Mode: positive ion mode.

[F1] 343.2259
mz=55.055, rel=60, label=C4H7+ / mz=69.070, rel=88, label=C5H9+ / mz=97.065, rel=72, label=C6H9O+ / mz=115.054, rel=63, label=C9H7+ / mz=140.920, rel=82
mz=157.102, rel=79 / mz=159.080, rel=52, label=C11H11O+ / mz=159.116, rel=72, label=C12H15+ / mz=171.103, rel=59 / mz=173.099, rel=47
mz=183.117, rel=100, label=C14H15+ / mz=185.133, rel=72, label=C14H17+ / mz=281.193, rel=85 / mz=297.219, rel=50, label=C21H29O+
Interpretation: Ion formula C22H31O3+; adduct and structure open. RT 5.8 min.

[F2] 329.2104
mz=59.049, rel=13, label=C3H7O+ / mz=85.064, rel=10, label=C5H9O+ / mz=95.086, rel=21, label=C7H11+ / mz=129.069, rel=7, label=C10H9+ / mz=145.101, rel=17, label=C11H13+
mz=146.103, rel=16 / mz=173.098, rel=8 / mz=235.148, rel=11, label=C18H19+ / mz=243.136, rel=15, label=C16H19O2+ / mz=285.093, rel=7
mz=286.900, rel=10 / mz=311.166, rel=8 / mz=311.201, rel=100, label=C21H27O2+ / mz=312.876, rel=10
Interpretation: Ion formula C21H29O3+; adduct and structure open. RT 5.8 min.
Candidates, with the chance of each: 11-Ketoprogesterone, CC(=O)C1CCC2C3CCC4=CC(=O)CCC4(C)C3C(=O)CC12C as [M+H]+ 0.19; Tetrahydrocortisone, CC12CCC(O)CC1CCC1C2C(=O)CC2(C)C1CCC2(O)C(=O)CO as [M+H-2H2O]+ 0.08; 21-Deoxyneridienone B, CC(O)C1CCC2C3C=CC4=CC(=O)CCC4(C)C3CC(=O)C12C as [M+H]+ 0.04; none of these 0.69

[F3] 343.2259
mz=73.064, rel=21, label=C4H9O+ / mz=113.095, rel=39, label=C7H13O+ / mz=133.086, rel=25 / mz=143.085, rel=52, label=C11H11+ / mz=185.132, rel=38, label=C14H17+
mz=215.105, rel=27 / mz=225.164, rel=100, label=C17H21+ / mz=257.117, rel=19, label=C16H17O3+ / mz=279.214, rel=34 / mz=283.207, rel=25, label=C20H27O+
mz=297.129, rel=54 / mz=297.221, rel=51, label=C21H29O+ / mz=325.209, rel=34 / mz=328.211, rel=19
Interpretation: Ion formula C22H31O3+; adduct and structure open. RT 5.8 min.

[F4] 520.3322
mz=89.061, rel=100, label=C4H9O2+ (*CCOCCO) / mz=133.087, rel=74, label=C6H13O3+ (*CCOCCOCCO) / mz=266.168, rel=13, label=C19H22O+• / mz=337.236, rel=6 / mz=438.804, rel=5
mz=463.103, rel=12 / mz=480.096, rel=5 / mz=489.460, rel=5 / mz=503.301, rel=38 / mz=504.300, rel=7, label=C21H46NO12+
mz=504.778, rel=8
Interpretation: C22H46O12, seen as [M+NH4]+; assigned to undecaethylene glycol, OCCOCCOCCOCCOCCOCCOCCOCCOCCOCCOCCO. Likely class: Organooxygen compounds. RT 5.8 min.
Candidates for C22H46O12 [M+NH4]+, with the chance of each: undecaethylene glycol, OCCOCCOCCOCCOCCOCCOCCOCCOCCOCCOCCO 0.91; none of these 0.09

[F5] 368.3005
mz=59.049, rel=100, label=C3H7O+ / mz=60.052, rel=6 / mz=73.065, rel=13, label=C4H9O+ / mz=103.063, rel=6 / mz=117.090, rel=25
mz=119.093, rel=11 / mz=124.988, rel=8 / mz=175.133, rel=10, label=C9H19O3+ / mz=184.902, rel=9 / mz=200.140, rel=6
mz=351.271, rel=4 / mz=353.209, rel=13
Interpretation: Ion C18H42NO6+, likely [M+NH4]+ of C18H38O6; structure open. Likely class: Organooxygen compounds. RT 5.9 min.
Candidates for C18H38O6 [M+NH4]+, with the chance of each: CCCOC(C)COC(C)COC(C)COC(C)COC(C)CO 0.19; CC(O)COC(C)COC(C)COC(C)COC(C)COC(C)C (in silico) 0.14; CC(C)OC(C)COC(C)COC(C)COC(C)COC(C)CO 0.06; CCCOCC(C)OCC(C)OCC(C)OCC(C)OCC(C)O 0.06; none of these 0.55

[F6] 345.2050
mz=109.101, rel=13, label=C8H13+ / mz=133.063, rel=10 / mz=145.105, rel=11 / mz=159.081, rel=22, label=C11H11O+ / mz=195.114, rel=10
mz=199.112, rel=28, label=C14H15O+ / mz=218.925, rel=9 / mz=281.188, rel=18, label=C20H25O+ / mz=285.148, rel=25, label=C18H21O3+ / mz=300.203, rel=11
mz=301.844, rel=12 / mz=311.201, rel=13 / mz=327.194, rel=100, label=C21H27O3+ / mz=345.203, rel=37, label=precursor
Interpretation: Ion formula C21H29O4+; adduct and structure open. RT 6.0 min.
Candidates for C21H28O4 [M+H]+, with the chance of each: Neridienone b, CC12CCC(=O)C=C1C=CC1C2CC(=O)C2(C)C(C(O)CO)CCC12 0.13; none of these 0.87

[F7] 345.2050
mz=91.055, rel=95, label=C7H7+ / mz=105.070, rel=41, label=C8H9+ / mz=116.059, rel=20 / mz=117.070, rel=48, label=C9H9+ / mz=129.070, rel=100, label=C10H9+
mz=130.078, rel=22, label=C10H10+• / mz=133.063, rel=33 / mz=143.086, rel=19, label=C11H11+ / mz=144.057, rel=18, label=C10H8O+• / mz=146.103, rel=20
mz=153.073, rel=32 / mz=168.092, rel=24 / mz=187.075, rel=33, label=C12H11O2+ / mz=235.110, rel=28
Interpretation: Ion formula C21H29O4+; adduct and structure open. RT 6.0 min.

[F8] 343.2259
mz=55.054, rel=56, label=C4H7+ / mz=58.064, rel=60 / mz=69.070, rel=50, label=C5H9+ / mz=117.070, rel=70, label=C9H9+ / mz=134.018, rel=58
mz=143.085, rel=59, label=C11H11+ / mz=145.100, rel=56, label=C11H13+ / mz=155.085, rel=64, label=C12H11+ / mz=169.100, rel=100, label=C13H13+ / mz=173.096, rel=72, label=C12H13O+
mz=183.116, rel=63, label=C14H15+ / mz=201.125, rel=54 / mz=214.105, rel=60 / mz=223.152, rel=64
Interpretation: Ion formula C22H31O3+; adduct and structure open. RT 6.2 min.

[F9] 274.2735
mz=62.059, rel=9, label=C2H8NO+ / mz=70.064, rel=8 / mz=88.075, rel=11, label=C4H10NO+ / mz=106.086, rel=26, label=C4H12NO2+ / mz=107.086, rel=2, label=C8H11+
mz=119.086, rel=1 / mz=147.081, rel=11 / mz=171.138, rel=4 / mz=256.266, rel=4 / mz=266.846, rel=6
mz=274.272, rel=100, label=precursor
Interpretation: Ion formula C16H36NO2+; adduct and structure open. RT 6.2 min.
Candidates, with the chance of each: Palmitic acid, CCCCCCCCCCCCCCCC(=O)O as [M+NH4]+ 0.30; Lauryldiethanolamine, CCCCCCCCCCCCN(CCO)CCO as [M+H]+ 0.12; none of these 0.58

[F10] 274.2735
mz=57.070, rel=100, label=C4H9+ / mz=85.908, rel=14 / mz=108.995, rel=12 / mz=133.075, rel=11 / mz=159.119, rel=16
mz=162.101, rel=24 / mz=173.094, rel=10
Interpretation: Ion formula C16H36NO2+; adduct and structure open. RT 6.3 min.

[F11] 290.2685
mz=56.050, rel=36, label=C3H6N+ / mz=57.070, rel=100, label=C4H9+ / mz=71.085, rel=32, label=C5H11+ / mz=88.076, rel=100, label=C4H10NO+ / mz=105.074, rel=6
mz=106.063, rel=17 / mz=153.115, rel=11 / mz=180.917, rel=15 / mz=189.939, rel=3 / mz=200.115, rel=10
mz=242.249, rel=6
Interpretation: Ion formula C16H36NO3+; adduct and structure open. RT 6.3 min.

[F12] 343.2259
mz=89.058, rel=40 / mz=95.048, rel=31, label=C6H7O+ / mz=115.075, rel=25, label=C6H11O2+ / mz=157.101, rel=32, label=C12H13+ / mz=169.103, rel=78
mz=177.127, rel=46, label=C12H17O+ / mz=225.162, rel=72, label=C17H21+ / mz=226.166, rel=31 / mz=227.170, rel=29 / mz=266.956, rel=33
mz=297.221, rel=100, label=C21H29O+ / mz=298.223, rel=30 / mz=300.203, rel=26 / mz=311.199, rel=30, label=C21H27O2+
Interpretation: Ion formula C22H31O3+; adduct and structure open. RT 6.6 min.
Candidates for C22H32O4 [M+H-H2O]+, with the chance of each: CC(=O)C1(O)CCC2C3CC=C4CC(OC=O)CCC4(C)C3CCC21C 0.18; none of these 0.82

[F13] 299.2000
mz=54.042, rel=50 / mz=67.053, rel=55, label=C5H7+ / mz=79.053, rel=92, label=C6H7+ / mz=91.054, rel=54, label=C7H7+ / mz=104.061, rel=41, label=C8H8+•
mz=105.070, rel=57, label=C8H9+ / mz=117.068, rel=53 / mz=127.054, rel=45, label=C10H7+ / mz=128.063, rel=58, label=C10H8+• / mz=129.072, rel=57
mz=131.086, rel=100, label=C10H11+ / mz=133.099, rel=40 / mz=154.884, rel=44 / mz=195.119, rel=50
Interpretation: Ion formula C20H27O2+; adduct and structure open. RT 6.9 min.

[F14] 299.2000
mz=57.034, rel=35, label=C3H5O+ / mz=70.072, rel=39 / mz=81.070, rel=43, label=C6H9+ / mz=89.059, rel=51 / mz=91.053, rel=28
mz=105.070, rel=29, label=C8H9+ / mz=117.068, rel=70 / mz=119.084, rel=44, label=C9H11+ / mz=128.063, rel=47, label=C10H8+• / mz=129.071, rel=58
mz=130.077, rel=44, label=C10H10+• / mz=145.101, rel=100, label=C11H13+ / mz=197.133, rel=32, label=C15H17+ / mz=256.132, rel=36
Interpretation: Ion formula C20H27O2+; adduct and structure open. RT 6.9 min.

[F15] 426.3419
mz=57.033, rel=6, label=C3H5O+ / mz=59.049, rel=100, label=C3H7O+ / mz=101.094, rel=4 / mz=115.075, rel=10, label=C6H11O2+ / mz=117.091, rel=45, label=C6H13O2+
mz=119.095, rel=7 / mz=153.052, rel=9 / mz=157.122, rel=14, label=C9H17O2+ / mz=160.138, rel=5 / mz=175.133, rel=6, label=C9H19O3+
mz=201.074, rel=5 / mz=233.175, rel=8, label=C12H25O4+ / mz=301.212, rel=12 / mz=327.831, rel=5
Interpretation: Ion C21H48NO7+, likely [M+NH4]+ of C21H44O7; structure open. Likely class: Organooxygen compounds. RT 7.0 min.
Candidates for C21H44O7 [M+NH4]+, with the chance of each: CC(O)COC(C)COC(C)COC(C)COC(C)COC(C)COC(C)C (in silico) 0.10; CC(C)OC(C)COC(C)COC(C)COC(C)COC(C)COC(C)CO 0.05; none of these 0.85

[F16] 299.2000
mz=109.099, rel=12 / mz=133.099, rel=16 / mz=145.101, rel=55, label=C11H13+ / mz=147.116, rel=34, label=C11H15+ / mz=160.120, rel=15
mz=169.098, rel=9 / mz=195.117, rel=7, label=C15H15+ / mz=197.132, rel=6, label=C15H17+ / mz=211.146, rel=14, label=C16H19+ / mz=228.055, rel=9
mz=253.191, rel=12 / mz=253.302, rel=8 / mz=284.173, rel=8 / mz=299.199, rel=100, label=precursor
Interpretation: Ion formula C20H27O2+; adduct and structure open. RT 7.0 min.

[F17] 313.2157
mz=80.058, rel=32 / mz=91.053, rel=40, label=C7H7+ / mz=107.085, rel=33, label=C8H11+ / mz=117.071, rel=23 / mz=119.086, rel=66, label=C9H11+
mz=128.062, rel=34, label=C10H8+• / mz=129.068, rel=49 / mz=130.077, rel=22, label=C10H10+• / mz=131.086, rel=100, label=C10H11+ / mz=144.092, rel=33, label=C11H12+•
mz=159.115, rel=32 / mz=163.111, rel=20, label=C11H15O+ / mz=212.149, rel=41 / mz=224.152, rel=38
Interpretation: Ion formula C21H29O2+; adduct and structure open. RT 7.3 min.
Candidates for C21H28O2 [M+H]+, with the chance of each: dydrogesterone, CC(=O)C1CCC2C3C=CC4=CC(=O)CCC4(C)C3CCC12C 0.09; Tibolone, C#CC1(O)CCC2C3C(C)CC4=C(CCC(=O)C4)C3CCC21C 0.05; none of these 0.86

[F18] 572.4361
mz=57.034, rel=12, label=C3H5O+ / mz=59.049, rel=100, label=C3H7O+ / mz=73.064, rel=15, label=C4H9O+ / mz=99.082, rel=11 / mz=117.091, rel=67, label=C6H13O2+
mz=119.095, rel=8 / mz=175.135, rel=48, label=C12H17N+• / mz=233.174, rel=14, label=C12H25O4+ / mz=234.177, rel=5 / mz=408.300, rel=9
mz=555.409, rel=8, label=C28H59O10+ / mz=556.409, rel=10 / mz=556.441, rel=5 / mz=572.434, rel=41, label=precursor
Interpretation: Ion formula C28H62NO10+; adduct and structure open. Likely class: Organooxygen compounds. RT 7.3 min.

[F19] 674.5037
mz=57.034, rel=19, label=C3H5O+ / mz=59.050, rel=100, label=C3H7O+ / mz=60.053, rel=8 / mz=117.091, rel=17, label=C6H13O2+ / mz=174.127, rel=12, label=C12H16N+
Interpretation: C33H68O12, seen as [M+NH4]+; assigned to PPG (11), CC(O)COC(C)COC(C)COC(C)COC(C)COC(C)COC(C)COC(C)COC(C)COC(C)COC(C)CO. RT 7.3 min.
Candidates for C33H68O12 [M+NH4]+, with the chance of each: PPG (11), CC(O)COC(C)COC(C)COC(C)COC(C)COC(C)COC(C)COC(C)COC(C)COC(C)COC(C)CO 0.92; none of these 0.08

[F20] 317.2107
mz=55.054, rel=100, label=C4H7+ / mz=81.070, rel=71, label=C6H9+ / mz=87.045, rel=53 / mz=91.053, rel=26, label=C7H7+ / mz=93.071, rel=60
mz=95.086, rel=64, label=C7H11+ / mz=111.081, rel=25, label=C7H11O+ / mz=115.054, rel=84, label=C9H7+ / mz=135.119, rel=69 / mz=171.116, rel=27, label=C13H15+
mz=173.095, rel=63 / mz=215.104, rel=46 / mz=216.131, rel=26 / mz=262.112, rel=30
Interpretation: Ion formula C20H29O3+; adduct and structure open. RT 7.3 min.
Candidates for C20H32O5 [M+H-2H2O]+, with the chance of each: PGI2, CCCCCC(O)C=CC1C(O)CC2OC(=CCCCC(=O)O)CC21 0.16; none of these 0.84

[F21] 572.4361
mz=59.049, rel=100, label=C3H7O+ / mz=60.053, rel=10 / mz=73.062, rel=4 / mz=115.074, rel=7 / mz=117.090, rel=32, label=C6H13O2+
mz=132.109, rel=7 / mz=133.085, rel=13, label=C6H13O3+ / mz=175.133, rel=40, label=C9H19O3+ / mz=176.136, rel=5 / mz=233.175, rel=31, label=C12H25O4+
mz=234.177, rel=15 / mz=555.413, rel=8, label=C28H59O10+ / mz=556.404, rel=4 / mz=572.436, rel=20, label=precursor
Interpretation: Ion C28H62NO10+, likely [M+NH4]+ of C28H58O10; structure open. Likely class: Organooxygen compounds. RT 7.3 min.
Candidates for C28H58O10 [M+NH4]+, with the chance of each: COC(C)COC(C)COC(C)COC(C)COC(C)COC(C)COC(C)COC(C)COC(C)CO 0.30; COCC(C)OCC(C)OCC(C)OCC(C)OCC(C)OCC(C)OCC(C)OCC(C)OCC(C)O 0.27; none of these 0.43

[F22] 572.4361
mz=57.033, rel=8, label=C3H5O+ / mz=59.049, rel=87, label=C3H7O+ / mz=73.065, rel=19, label=C4H9O+ / mz=83.085, rel=10, label=C6H11+ / mz=117.090, rel=100, label=C6H13O2+
mz=131.105, rel=15 / mz=159.137, rel=11, label=C9H19O2+ / mz=175.132, rel=51, label=C9H19O3+ / mz=233.174, rel=23, label=C12H25O4+ / mz=291.214, rel=19
mz=292.219, rel=9 / mz=465.341, rel=13 / mz=468.969, rel=13 / mz=572.439, rel=36, label=precursor
Interpretation: Ion C28H62NO10+, likely [M+NH4]+ of C28H58O10; structure open. Likely class: Organooxygen compounds. RT 7.4 min.
Candidates for C28H58O10 [M+NH4]+, with the chance of each: COC(C)COC(C)COC(C)COC(C)COC(C)COC(C)COC(C)COC(C)COC(C)CO 0.30; COCC(C)OCC(C)OCC(C)OCC(C)OCC(C)OCC(C)OCC(C)OCC(C)OCC(C)O 0.27; none of these 0.43

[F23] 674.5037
mz=59.050, rel=100, label=C3H7O+ / mz=60.053, rel=14 / mz=99.081, rel=9, label=C6H11O+ / mz=115.075, rel=15, label=C6H11O2+ / mz=117.090, rel=85, label=C6H13O2+
mz=174.127, rel=23, label=C12H16N+ / mz=188.916, rel=5 / mz=285.151, rel=7 / mz=347.251, rel=5 / mz=555.258, rel=8
mz=629.162, rel=5
Interpretation: Ion formula C33H72NO12+; adduct and structure open. RT 7.5 min.

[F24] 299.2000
mz=55.055, rel=35 / mz=69.070, rel=50, label=C5H9+ / mz=83.085, rel=43, label=C6H11+ / mz=91.053, rel=36 / mz=95.085, rel=49, label=C7H11+
mz=117.069, rel=100, label=C9H9+ / mz=133.101, rel=52, label=C10H13+ / mz=141.070, rel=25, label=C11H9+ / mz=155.085, rel=50, label=C12H11+ / mz=159.117, rel=25, label=C12H15+
mz=171.115, rel=49, label=C13H15+ / mz=183.115, rel=35 / mz=197.133, rel=25, label=C15H17+ / mz=211.146, rel=26
Interpretation: Ion formula C20H27O2+; adduct and structure open. RT 7.9 min.

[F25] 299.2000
mz=143.085, rel=22, label=C11H11+ / mz=166.085, rel=15 / mz=173.136, rel=31 / mz=179.105, rel=15, label=C11H15O2+ / mz=185.128, rel=15
mz=201.126, rel=15, label=C14H17O+ / mz=211.147, rel=55, label=C16H19+ / mz=212.153, rel=18 / mz=239.178, rel=32 / mz=247.172, rel=18
mz=253.196, rel=100, label=C19H25+ / mz=254.197, rel=64 / mz=263.178, rel=27, label=C20H23+ / mz=299.200, rel=26, label=precursor
Interpretation: Ion formula C20H27O2+; adduct and structure open. Likely class: Prenol lipids. RT 7.9 min.
Candidates, with the chance of each: CC(C)c1ccc2c(c1)C(O)CC1C(C)(C(=O)O)CCCC21C as [M+H-H2O]+ 0.21; CC(C)c1ccc2c(c1)CC1OC(=O)C3(C)CCCC2(C)C13 as [M+H]+ 0.06; CC(C)c1ccc2c(c1)CCC1C(C)(C(=O)O)CCC(O)C21C as [M+H-H2O]+ 0.04; none of these 0.69

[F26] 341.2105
mz=55.054, rel=60, label=C4H7+ / mz=58.065, rel=41 / mz=59.049, rel=100, label=C3H7O+ / mz=117.069, rel=61, label=C9H9+ / mz=128.065, rel=30
mz=141.068, rel=53 / mz=145.104, rel=45 / mz=154.078, rel=45, label=C12H10+• / mz=155.085, rel=50, label=C12H11+ / mz=168.092, rel=54, label=C13H12+•
mz=169.099, rel=29 / mz=173.094, rel=31 / mz=179.085, rel=39, label=C14H11+ / mz=311.163, rel=36, label=C20H23O3+
Interpretation: Ion formula C22H29O3+; adduct and structure open. RT 7.9 min.

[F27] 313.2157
mz=62.991, rel=21 / mz=83.084, rel=31, label=C6H11+ / mz=109.101, rel=18, label=C8H13+ / mz=147.117, rel=24, label=C11H15+ / mz=159.114, rel=19
mz=183.115, rel=19 / mz=187.112, rel=19, label=C13H15O+ / mz=211.147, rel=31, label=C16H19+ / mz=212.150, rel=18 / mz=225.163, rel=23, label=C17H21+
mz=267.211, rel=100, label=C20H27+ / mz=269.191, rel=28, label=C19H25O+ / mz=297.151, rel=17 / mz=313.215, rel=20, label=precursor
Interpretation: Ion formula C21H29O2+; adduct and structure open. RT 7.9 min.

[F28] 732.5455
mz=57.034, rel=40, label=C3H5O+ / mz=59.050, rel=100, label=C3H7O+ / mz=60.053, rel=5 / mz=87.044, rel=9, label=C4H7O2+ / mz=102.066, rel=6
mz=117.090, rel=50, label=C6H13O2+ / mz=157.122, rel=6, label=C9H17O2+
Interpretation: C36H74O13, seen as [M+NH4]+; assigned to PPG (12), CC(O)COC(C)COC(C)COC(C)COC(C)COC(C)COC(C)COC(C)COC(C)COC(C)COC(C)COC(C)CO. Likely class: Organooxygen compounds. RT 8.0 min.
Candidates for C36H74O13 [M+NH4]+, with the chance of each: PPG (12), CC(O)COC(C)COC(C)COC(C)COC(C)COC(C)COC(C)COC(C)COC(C)COC(C)COC(C)COC(C)CO 0.91; none of these 0.09

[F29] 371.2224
mz=56.965, rel=12 / mz=93.070, rel=16, label=C7H9+ / mz=133.086, rel=16 / mz=172.123, rel=13, label=C13H16+• / mz=189.055, rel=15, label=C11H9O3+
mz=197.132, rel=20, label=C15H17+ / mz=199.112, rel=30, label=C14H15O+ / mz=231.175, rel=15, label=C16H23O+ / mz=251.178, rel=12, label=C19H23+ / mz=307.205, rel=18, label=C22H27O+
mz=324.875, rel=13 / mz=353.211, rel=98, label=C23H29O3+ / mz=354.218, rel=30, label=C23H30O3+• / mz=371.224, rel=100, label=precursor
Interpretation: Best ion formula, uncertain: C23H31O4+. RT 8.0 min.

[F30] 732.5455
mz=57.034, rel=3 / mz=59.050, rel=100, label=C3H7O+ / mz=60.053, rel=11 / mz=115.076, rel=9, label=C6H11O2+ / mz=117.090, rel=18, label=C6H13O2+
mz=118.093, rel=5 / mz=133.083, rel=3
Interpretation: C36H74O13, seen as [M+NH4]+; assigned to PPG (12), CC(O)COC(C)COC(C)COC(C)COC(C)COC(C)COC(C)COC(C)COC(C)COC(C)COC(C)COC(C)CO. RT 8.1 min.
Candidates for C36H74O13 [M+NH4]+, with the chance of each: PPG (12), CC(O)COC(C)COC(C)COC(C)COC(C)COC(C)COC(C)COC(C)COC(C)COC(C)COC(C)COC(C)CO 0.92; none of these 0.08

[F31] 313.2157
mz=69.070, rel=50, label=C5H9+ / mz=115.074, rel=31 / mz=135.117, rel=30, label=C10H15+ / mz=147.116, rel=60, label=C11H15+ / mz=161.060, rel=30, label=C10H9O2+
mz=169.101, rel=43, label=C13H13+ / mz=171.116, rel=88, label=C13H15+ / mz=183.116, rel=39, label=C14H15+ / mz=211.148, rel=75, label=C16H19+ / mz=212.152, rel=35
mz=225.165, rel=43 / mz=227.181, rel=28 / mz=267.211, rel=100, label=C20H27+ / mz=268.211, rel=37
Interpretation: Ion formula C21H29O2+; adduct and structure open. RT 8.1 min.

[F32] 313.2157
mz=69.069, rel=70, label=C5H9+ / mz=82.065, rel=25 / mz=91.053, rel=35, label=C7H7+ / mz=93.070, rel=45, label=C7H9+ / mz=129.070, rel=38, label=C10H9+
mz=131.084, rel=52 / mz=133.100, rel=25, label=C10H13+ / mz=143.085, rel=53, label=C11H11+ / mz=147.117, rel=32, label=C11H15+ / mz=159.115, rel=33
mz=169.101, rel=100, label=C13H13+ / mz=183.115, rel=32 / mz=196.124, rel=28, label=C15H16+• / mz=228.182, rel=31
Interpretation: Ion formula C21H29O2+; adduct and structure open. RT 8.1 min.

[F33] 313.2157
mz=55.054, rel=49, label=C4H7+ / mz=81.071, rel=46 / mz=83.085, rel=26, label=C6H11+ / mz=105.032, rel=25 / mz=117.069, rel=28, label=C9H9+
mz=141.071, rel=28, label=C11H9+ / mz=143.087, rel=84 / mz=145.101, rel=44, label=C11H13+ / mz=147.117, rel=35, label=C11H15+ / mz=148.119, rel=29
mz=156.092, rel=34 / mz=171.117, rel=64, label=C13H15+ / mz=195.111, rel=24 / mz=211.147, rel=100, label=C16H19+
Interpretation: Ion formula C21H29O2+; adduct and structure open. RT 8.1 min.

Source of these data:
Instrument: 6545 Q-TOF LC/MS
Sample: run type: blank
Data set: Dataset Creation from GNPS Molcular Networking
